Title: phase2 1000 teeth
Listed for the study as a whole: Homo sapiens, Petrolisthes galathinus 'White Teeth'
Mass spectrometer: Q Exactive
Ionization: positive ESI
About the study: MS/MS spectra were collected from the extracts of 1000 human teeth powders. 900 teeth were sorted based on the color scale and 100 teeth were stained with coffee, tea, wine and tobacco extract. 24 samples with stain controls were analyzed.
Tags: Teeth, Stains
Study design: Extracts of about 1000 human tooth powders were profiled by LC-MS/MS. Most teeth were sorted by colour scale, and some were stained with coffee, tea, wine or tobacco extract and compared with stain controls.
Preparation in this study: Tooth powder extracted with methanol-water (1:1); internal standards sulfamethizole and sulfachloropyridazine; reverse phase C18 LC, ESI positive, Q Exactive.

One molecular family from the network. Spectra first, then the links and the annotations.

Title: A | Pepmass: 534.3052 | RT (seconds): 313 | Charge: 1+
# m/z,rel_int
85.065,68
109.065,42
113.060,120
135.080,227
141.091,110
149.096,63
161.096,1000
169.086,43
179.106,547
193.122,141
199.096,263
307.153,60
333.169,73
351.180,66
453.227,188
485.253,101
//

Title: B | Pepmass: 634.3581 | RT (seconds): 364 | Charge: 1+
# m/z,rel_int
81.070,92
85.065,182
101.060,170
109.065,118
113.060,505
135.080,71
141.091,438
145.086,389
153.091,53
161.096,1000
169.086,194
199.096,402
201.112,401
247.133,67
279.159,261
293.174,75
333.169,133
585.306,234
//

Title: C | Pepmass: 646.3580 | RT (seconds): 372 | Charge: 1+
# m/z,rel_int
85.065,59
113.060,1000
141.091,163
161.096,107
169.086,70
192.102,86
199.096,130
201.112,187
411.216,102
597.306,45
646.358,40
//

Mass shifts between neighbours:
C - B: 12.000 (+C)
B - A: 100.053 (+C5H8O2)

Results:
C: C=C(C)C(=O)OCCOCCOCCOc1ccc(C(C)(C)c2ccc(OCCOCCOCCOC(=O)C(=C)C)cc2)cc1 or a close isomer (C35H48O10, [M+NH4]+). Class: Benzene and substituted derivatives.
B: Ion C34H52NO10+, likely [M+NH4]+ of C34H48O10; structure open. Class: Benzene and substituted derivatives.
A: Main product ions: 199.096 C10H15O4+, 179.106 C11H15O2+, 161.096 C11H13O+, 135.080 C9H11O+. Ion C29H44NO8+, likely [M+NH4]+ of C29H40O8; structure open. Estimated probability 0.99.
